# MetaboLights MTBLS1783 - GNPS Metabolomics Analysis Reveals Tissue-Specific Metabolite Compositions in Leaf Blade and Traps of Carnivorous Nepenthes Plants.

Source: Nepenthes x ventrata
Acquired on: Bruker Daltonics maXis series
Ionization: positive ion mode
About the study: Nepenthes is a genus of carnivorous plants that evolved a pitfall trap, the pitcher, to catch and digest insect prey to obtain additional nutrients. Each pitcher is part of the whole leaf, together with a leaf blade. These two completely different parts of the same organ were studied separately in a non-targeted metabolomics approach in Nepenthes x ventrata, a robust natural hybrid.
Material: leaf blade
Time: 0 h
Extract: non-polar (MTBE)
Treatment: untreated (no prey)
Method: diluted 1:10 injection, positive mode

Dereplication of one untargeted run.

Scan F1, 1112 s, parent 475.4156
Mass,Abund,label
55.054,6,C4H7+
57.071,13,
91.054,6,C7H7+
105.070,6,C8H9+
106.121,7,
107.001,5,
107.049,77,C7H7O+
108.052,16,
113.132,8,C8H17+
149.026,6,
149.059,100,C9H9O2+
150.062,15,
163.111,23,C11H15O+
167.072,24,
183.207,7,
240.963,6,
272.944,3,
473.277,4,
Result: Ion C31H55O3+, likely [M+H]+ of C31H54O3; structure open. Likely class: Fatty Acyls.
Possible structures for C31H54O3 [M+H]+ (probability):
  octadecyl 3-(3-tert-butyl-4-hydroxyphenyl)propanoate, CCCCCCCCCCCCCCCCCCOC(=O)CCc1ccc(O)c(C(C)(C)C)c1: 0.62
  tetradecyl 3-(3,5-ditert-butyl-4-hydroxyphenyl)propanoate, CCCCCCCCCCCCCCOC(=O)CCc1cc(C(C)(C)C)c(O)c(C(C)(C)C)c1: 0.04
  none of these: 0.34

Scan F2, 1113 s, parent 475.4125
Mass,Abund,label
57.070,22,C4H9+
59.063,7,
72.089,6,
79.056,5,
107.049,100,C7H7O+
108.053,24,
109.058,6,
113.130,7,
121.064,10,C8H9O+
122.066,6,
133.086,10,
149.060,99,C9H9O2+
150.062,16,
163.112,58,C11H15O+
164.116,8,
167.070,50,C9H11O3+
205.121,7,C13H17O2+
340.979,5,
Result: Ion C31H55O3+, likely [M+H]+ of C31H54O3; structure open.
Possible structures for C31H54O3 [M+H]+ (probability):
  octadecyl 3-(3-tert-butyl-4-hydroxyphenyl)propanoate, CCCCCCCCCCCCCCCCCCOC(=O)CCc1ccc(O)c(C(C)(C)C)c1: 0.62
  tetradecyl 3-(3,5-ditert-butyl-4-hydroxyphenyl)propanoate, CCCCCCCCCCCCCCOC(=O)CCc1cc(C(C)(C)C)c(O)c(C(C)(C)C)c1: 0.04
  none of these: 0.34

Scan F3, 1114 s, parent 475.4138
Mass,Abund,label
57.070,20,C4H9+
59.059,3,
107.049,100,C7H7O+
108.053,6,
115.083,3,
121.064,6,C8H9O+
131.965,3,
149.060,60,C9H9O2+
150.062,7,
151.065,3,
163.112,29,C11H15O+
164.114,8,
167.070,15,C9H11O3+
168.071,3,
194.142,4,
207.096,3,
219.123,3,
265.167,3,
Result: The ion is C31H55O3+. Likely class: Fatty Acyls.

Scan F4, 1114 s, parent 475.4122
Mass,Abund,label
57.070,15,C4H9+
85.103,3,
95.084,4,
105.046,3,
107.049,100,C7H7O+
108.052,14,
113.128,3,
121.065,3,
122.067,4,
133.087,3,
141.162,4,
149.060,96,C9H9O2+
149.088,4,
150.064,22,
163.111,41,C11H15O+
163.138,4,
167.071,36,C9H11O3+
168.075,3,
Result: Ion C31H55O3+, likely [M+H]+ of C31H54O3; structure open. Likely class: Fatty Acyls.
Possible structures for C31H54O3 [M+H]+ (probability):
  octadecyl 3-(3-tert-butyl-4-hydroxyphenyl)propanoate, CCCCCCCCCCCCCCCCCCOC(=O)CCc1ccc(O)c(C(C)(C)C)c1: 0.62
  tetradecyl 3-(3,5-ditert-butyl-4-hydroxyphenyl)propanoate, CCCCCCCCCCCCCCOC(=O)CCc1cc(C(C)(C)C)c(O)c(C(C)(C)C)c1: 0.04
  none of these: 0.34

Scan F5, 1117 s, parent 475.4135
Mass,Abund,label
45.033,2,
57.070,15,C4H9+
71.086,6,C5H11+
85.101,3,
106.960,2,
107.049,91,C7H7O+
108.052,4,
121.063,9,
147.081,2,
149.007,2,
149.060,100,C9H9O2+
150.064,5,
155.178,2,
163.112,40,C11H15O+
164.115,5,
167.070,26,C9H11O3+
168.074,4,
205.123,2,
Result: The ion is C31H55O3+. Likely class: Fatty Acyls.

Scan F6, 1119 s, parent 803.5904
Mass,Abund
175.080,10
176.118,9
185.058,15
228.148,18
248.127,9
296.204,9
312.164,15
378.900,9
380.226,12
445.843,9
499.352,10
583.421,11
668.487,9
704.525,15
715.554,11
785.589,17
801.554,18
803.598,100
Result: Not annotated.

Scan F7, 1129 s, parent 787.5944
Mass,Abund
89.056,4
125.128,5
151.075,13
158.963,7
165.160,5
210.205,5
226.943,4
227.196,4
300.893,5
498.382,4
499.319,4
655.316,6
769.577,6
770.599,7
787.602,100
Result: Unknown.

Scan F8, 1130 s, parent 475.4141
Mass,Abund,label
57.070,14,C4H9+
59.060,6,
71.085,18,C5H11+
85.101,19,C6H13+
93.127,6,
97.100,5,
107.049,100,C7H7O+
113.133,5,C8H17+
147.079,5,
149.060,77,C9H9O2+
150.063,8,
163.111,27,C11H15O+
163.129,5,
167.072,12,
168.076,6,
223.133,6,C13H19O3+
295.115,6,
341.259,6,
Result: Ion C31H55O3+, likely [M+H]+ of C31H54O3; structure open. Likely class: Fatty Acyls.
Possible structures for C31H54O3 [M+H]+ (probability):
  octadecyl 3-(3-tert-butyl-4-hydroxyphenyl)propanoate, CCCCCCCCCCCCCCCCCCOC(=O)CCc1ccc(O)c(C(C)(C)C)c1: 0.62
  tetradecyl 3-(3,5-ditert-butyl-4-hydroxyphenyl)propanoate, CCCCCCCCCCCCCCOC(=O)CCc1cc(C(C)(C)C)c(O)c(C(C)(C)C)c1: 0.04
  none of these: 0.34

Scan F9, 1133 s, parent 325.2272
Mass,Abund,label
59.062,12,
86.096,100,C5H12N+
87.098,15,
91.054,78,C7H7+
95.085,7,
98.984,29,
119.086,8,
123.080,16,
133.088,8,
148.076,9,
151.074,8,
152.064,19,
159.117,7,
211.105,7,
219.126,8,
233.165,29,C14H21N2O+ (C7H8 lost)
234.171,10,
325.231,19,C21H29N2O+ precursor
Result: Level 3: C21H29N2O | [M]+ | Denatonium or isomer | CC[N+](CC)(CC(=O)Nc1c(C)cccc1C)Cc1ccccc1. (Organic acids and derivatives / Carboxylic acids and derivatives)

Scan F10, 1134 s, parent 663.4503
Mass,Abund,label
57.070,7,
95.084,8,
107.033,12,
147.118,11,
363.173,8,
383.139,17,C22H24O4P+
384.149,13,C22H25O4P+•
439.203,75,C26H32O4P+
440.206,8,
495.160,8,
495.266,100,C30H40O4P+ (C12H24 lost)
496.272,43,
497.268,14,
551.327,23,C34H48O4P+ (C8H16 lost)
607.397,17,
607.438,9,
608.388,16,
663.455,49,C42H64O4P+ precursor
Result: Formula C42H63O4P, ion [M+H]+. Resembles Tris(2,4-di-tert-butylphenyl)phosphate (CC(C)(C)c1ccc(OP(=O)(Oc2ccc(C(C)(C)C)cc2C(C)(C)C)Oc2ccc(C(C)(C)C)cc2C(C)(C)C)c(C(C)(C)C)c1) but not peak for peak; possibly an isomer.

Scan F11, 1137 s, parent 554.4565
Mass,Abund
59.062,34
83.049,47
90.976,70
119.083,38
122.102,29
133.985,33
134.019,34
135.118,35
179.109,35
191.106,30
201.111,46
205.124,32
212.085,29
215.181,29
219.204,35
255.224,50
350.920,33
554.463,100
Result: Not annotated.

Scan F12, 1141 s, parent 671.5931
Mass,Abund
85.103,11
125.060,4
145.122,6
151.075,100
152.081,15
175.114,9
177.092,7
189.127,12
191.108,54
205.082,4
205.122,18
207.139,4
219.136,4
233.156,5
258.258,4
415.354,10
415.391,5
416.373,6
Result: No annotation.

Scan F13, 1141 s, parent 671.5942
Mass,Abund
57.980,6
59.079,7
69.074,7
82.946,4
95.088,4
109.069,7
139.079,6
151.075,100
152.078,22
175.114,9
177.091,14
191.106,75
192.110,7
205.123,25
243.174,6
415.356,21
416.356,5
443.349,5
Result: Not annotated.

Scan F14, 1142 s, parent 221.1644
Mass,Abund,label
47.077,8,
72.082,14,
90.970,5,
91.054,100,C7H7+ (C6H14N2O lost)
91.082,9,
92.059,10,
97.930,8,
127.115,10,
130.088,10,
136.077,15,
138.090,11,
158.079,17,
204.137,6,
221.165,11,C13H21N2O+ precursor
Result: Ion C13H21N2O+, likely [M+H]+ of C13H20N2O; structure open.

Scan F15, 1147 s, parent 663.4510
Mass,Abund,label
99.045,6,
107.085,5,
241.000,5,
251.048,8,
383.140,32,C22H24O4P+
384.142,8,
407.295,5,
439.203,68,C26H32O4P+
440.211,17,C26H33O4P+•
441.208,6,
495.266,100,C30H40O4P+ (C12H24 lost)
496.272,41,
497.266,7,
551.327,22,C34H48O4P+ (C8H16 lost)
552.332,5,
607.386,11,
608.390,12,
663.452,43,C42H64O4P+ precursor
Result: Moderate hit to Tris(2,4-di-tert-butylphenyl)phosphate, CC(C)(C)c1ccc(OP(=O)(Oc2ccc(C(C)(C)C)cc2C(C)(C)C)Oc2ccc(C(C)(C)C)cc2C(C)(C)C)c(C(C)(C)C)c1; C42H63O4P as [M+H]+. The formula is firmer than the structure.

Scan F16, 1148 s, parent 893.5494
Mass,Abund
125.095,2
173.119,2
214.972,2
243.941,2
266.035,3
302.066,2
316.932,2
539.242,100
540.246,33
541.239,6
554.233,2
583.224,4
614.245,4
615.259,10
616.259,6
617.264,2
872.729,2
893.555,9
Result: No annotation.

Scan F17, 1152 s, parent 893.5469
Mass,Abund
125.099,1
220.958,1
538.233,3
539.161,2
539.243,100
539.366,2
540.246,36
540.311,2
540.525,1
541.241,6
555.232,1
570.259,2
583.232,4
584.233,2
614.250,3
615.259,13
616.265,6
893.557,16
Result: Unknown.

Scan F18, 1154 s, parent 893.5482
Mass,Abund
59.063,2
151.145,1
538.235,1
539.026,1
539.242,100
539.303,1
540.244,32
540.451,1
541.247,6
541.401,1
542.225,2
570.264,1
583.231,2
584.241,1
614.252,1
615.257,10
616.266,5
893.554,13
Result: No confident match or formula.

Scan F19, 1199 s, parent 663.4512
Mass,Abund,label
104.993,11,
123.082,9,
147.116,8,C11H15+
200.951,10,
363.173,7,
376.924,10,
383.137,32,
439.204,100,C26H32O4P+
440.198,14,
441.223,12,
495.266,89,C30H40O4P+ (C12H24 lost)
496.273,21,C30H41O4P+•
497.273,8,
551.331,20,C34H48O4P+ (C8H16 lost)
552.343,8,
607.385,24,
609.388,8,
663.457,58,C42H64O4P+ precursor
Result: Ion C42H64O4P+, likely [M+H]+ of C42H63O4P; structure open. Likely class: Organic phosphoric acids and derivatives.
Possible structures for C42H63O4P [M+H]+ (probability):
  Tris(2,4-di-tert-butylphenyl)phosphate, CC(C)(C)c1ccc(OP(=O)(Oc2ccc(C(C)(C)C)cc2C(C)(C)C)Oc2ccc(C(C)(C)C)cc2C(C)(C)C)c(C(C)(C)C)c1: 0.28
  bis(2,3-ditert-butylphenyl) (4-octylphenyl) phosphate, CCCCCCCCc1ccc(OP(=O)(Oc2cccc(C(C)(C)C)c2C(C)(C)C)Oc2cccc(C(C)(C)C)c2C(C)(C)C)cc1: 0.03
  none of these: 0.69

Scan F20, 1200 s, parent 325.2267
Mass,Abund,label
58.064,5,C3H8N+
59.060,12,
83.048,5,
84.081,6,C5H10N+
86.097,65,C5H12N+
91.054,100,C7H7+
92.058,4,
95.089,5,
97.064,7,
98.984,26,
120.082,4,
145.101,4,
149.133,5,
157.049,4,
174.993,5,
233.164,28,C14H21N2O+ (C7H8 lost)
235.169,4,
325.229,9,C21H29N2O+ precursor
Result: C21H29N2O, [M]+: Denatonium or an isomer (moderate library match). CC[N+](CC)(CC(=O)Nc1c(C)cccc1C)Cc1ccccc1

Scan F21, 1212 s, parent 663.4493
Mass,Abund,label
57.070,9,
121.012,9,
193.121,11,
292.863,8,
327.077,8,C18H16O4P+
327.337,9,
363.172,10,
383.135,38,
384.142,19,
439.203,56,C26H32O4P+
440.211,22,C26H33O4P+•
462.917,12,
495.266,100,C30H40O4P+ (C12H24 lost)
496.268,39,
551.329,54,C34H48O4P+ (C8H16 lost)
607.388,28,C38H56O4P+ (C4H8 lost)
608.388,9,
663.457,89,C42H64O4P+ precursor
Result: C42H63O4P, [M+H]+: Tris(2,4-di-tert-butylphenyl)phosphate or an isomer (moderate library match). CC(C)(C)c1ccc(OP(=O)(Oc2ccc(C(C)(C)C)cc2C(C)(C)C)Oc2ccc(C(C)(C)C)cc2C(C)(C)C)c(C(C)(C)C)c1. (Organic acids and derivatives > Organic phosphoric acids and derivatives)

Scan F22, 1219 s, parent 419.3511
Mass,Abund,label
55.054,4,C4H7+
57.070,24,C4H9+
59.063,9,
71.034,5,
71.089,8,
72.089,6,
80.947,11,
85.102,5,C6H13+
89.059,4,
106.974,7,
107.049,100,C7H7O+
121.065,7,C8H9O+
133.088,6,
147.116,5,C11H15+
149.023,20,
149.059,30,C9H9O2+
164.077,5,
167.066,4,
Result: Ion C27H47O3+, likely [M+H]+ of C27H46O3; structure open.
Possible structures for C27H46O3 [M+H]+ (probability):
  octadecyl 3-(4-hydroxyphenyl)propanoate, CCCCCCCCCCCCCCCCCCOC(=O)CCc1ccc(O)cc1: 0.34
  3-(4-octadecoxyphenyl)propanoic acid, CCCCCCCCCCCCCCCCCCOc1ccc(CCC(=O)O)cc1: 0.04
  none of these: 0.62

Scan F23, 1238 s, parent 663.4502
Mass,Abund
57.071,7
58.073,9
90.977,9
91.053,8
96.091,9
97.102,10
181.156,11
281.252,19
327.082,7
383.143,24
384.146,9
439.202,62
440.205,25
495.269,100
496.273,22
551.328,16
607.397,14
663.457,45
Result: Not annotated.

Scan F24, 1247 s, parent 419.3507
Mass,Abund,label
57.070,6,C4H9+
59.060,15,
71.085,20,C5H11+
83.050,6,
85.100,6,C6H13+
90.977,6,
93.865,8,
104.990,6,
105.044,7,
107.050,100,C7H7O+
108.052,16,
132.987,7,
149.024,25,
149.060,15,C9H9O2+
167.030,10,
167.066,6,
177.110,8,
191.179,6,C14H23+
Result: Ion C27H47O3+, likely [M+H]+ of C27H46O3; structure open.
Possible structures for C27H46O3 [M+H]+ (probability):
  octadecyl 3-(4-hydroxyphenyl)propanoate, CCCCCCCCCCCCCCCCCCOC(=O)CCc1ccc(O)cc1: 0.16
  none of these: 0.84

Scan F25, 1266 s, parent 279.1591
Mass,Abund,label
55.055,9,C4H7+
71.081,13,
77.043,10,
105.043,9,
105.070,10,C8H9+ (C8H14O4 lost)
107.086,9,C8H11+ (C8H12O4 lost)
111.041,10,
120.020,11,C7H4O2+•
121.026,20,
125.021,8,
137.132,8,C10H17+ (C6H6O4 lost)
149.023,100,C8H5O3+ (C8H18O lost)
155.107,11,C9H15O2+ (C7H8O2 lost)
165.091,12,C10H13O2+ (C6H10O2 lost)
167.034,8,C8H7O4+ (C8H16 lost)
169.035,8,
170.125,8,
206.115,11,
Result: The ion is C16H23O4+. Likely class: Benzene and substituted derivatives.
Possible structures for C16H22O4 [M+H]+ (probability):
  Diisobutyl phthalate, CC(C)COC(=O)c1ccccc1C(=O)OCC(C)C: 0.10
  Octyl hydrogen phthalate, CCCCCCCCOC(=O)c1ccccc1C(=O)O: 0.07
  Dibutyl phthalate, CCCCOC(=O)c1ccccc1C(=O)OCCCC: 0.06
  2-Methyl butyl propyl phthalate, CCCOC(=O)c1ccccc1C(=O)OCC(C)CC: 0.04
  1-O-pentyl 2-O-propan-2-yl benzene-1,2-dicarboxylate, CCCCCOC(=O)c1ccccc1C(=O)OC(C)C: 0.03
  none of these: 0.70

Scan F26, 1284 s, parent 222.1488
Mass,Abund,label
45.033,9,C2H5O+ (C11H15NO lost)
57.033,8,C3H5O+ (C10H15NO lost)
59.050,8,C3H7O+ (C10H13NO lost)
67.054,7,C5H7+ (C8H13NO2 lost)
67.083,7,
73.085,8,
86.097,14,C5H12N+ (C8H8O2 lost)
91.055,100,C7H7+ (C6H13NO2 lost)
92.058,7,
93.035,5,
129.101,7,
144.066,6,
145.078,5,
145.100,6,
146.094,5,
149.029,7,
163.133,6,
164.107,7,C10H14NO+ (C3H6O lost)
Result: The ion is C13H20NO2+.

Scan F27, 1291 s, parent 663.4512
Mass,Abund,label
57.070,17,
101.034,9,
123.116,8,
128.067,10,
147.079,8,
383.140,34,C22H24O4P+
384.143,14,
438.869,7,
439.204,61,C26H32O4P+
440.212,22,C26H33O4P+•
495.264,100,C30H40O4P+ (C12H24 lost)
496.272,16,C30H41O4P+•
497.272,7,
551.328,23,C34H48O4P+ (C8H16 lost)
552.331,9,
607.386,19,
609.461,7,
663.456,64,C42H64O4P+ precursor
Result: C42H63O4P, [M+H]+: Tris(2,4-di-tert-butylphenyl)phosphate or an isomer (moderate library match). CC(C)(C)c1ccc(OP(=O)(Oc2ccc(C(C)(C)C)cc2C(C)(C)C)Oc2ccc(C(C)(C)C)cc2C(C)(C)C)c(C(C)(C)C)c1. Class: Organic acids and derivatives / Organic phosphoric acids and derivatives.

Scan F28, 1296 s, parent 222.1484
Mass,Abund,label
55.059,6,
59.060,9,
65.041,10,
79.057,10,
81.070,8,C6H9+ (C7H11NO2 lost)
91.054,100,C7H7+ (C6H13NO2 lost)
92.058,20,
122.061,8,C7H8NO+ (C6H12O lost)
123.079,7,
128.062,6,
130.086,15,C6H12NO2+ (C7H8 lost)
130.102,7,
149.024,6,
162.133,6,
163.113,7,
165.135,10,
179.078,10,
204.144,10,
Result: The ion is C13H20NO2+.

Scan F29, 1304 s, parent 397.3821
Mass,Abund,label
57.072,35,
71.087,19,
81.070,37,C6H9+
83.086,25,C6H11+
91.055,27,C7H7+
93.069,51,C7H9+
95.086,35,C7H11+
109.101,49,C8H13+
121.100,50,C9H13+
123.117,21,C9H15+
133.103,39,
135.118,51,
147.117,100,C11H15+
151.148,23,C11H19+
161.132,86,C12H17+
229.192,18,
257.228,19,
397.383,98,C29H49+ precursor
Result: The ion is C29H49+. Likely class: Steroids and steroid derivatives.
Possible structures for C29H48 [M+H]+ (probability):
  CC1CCC2(C)C(=CCC3C2CCC2(C)C(C(C)C=CC(C)C(C)C)CCC32)C1: 0.11
  CCC(C=CC(C)C1CCC2C3CCC4=CCCCC4(C)C3CCC12C)C(C)C: 0.07
  CCC(C=CCC1CCC2C3CC=C4CC(C)CCC4(C)C3CCC12C)C(C)C: 0.07
  CCC(=CCC(C)C1CCC2C3CC=C4CCCCC4(C)C3CCC12C)C(C)C: 0.06
  none of these: 0.69
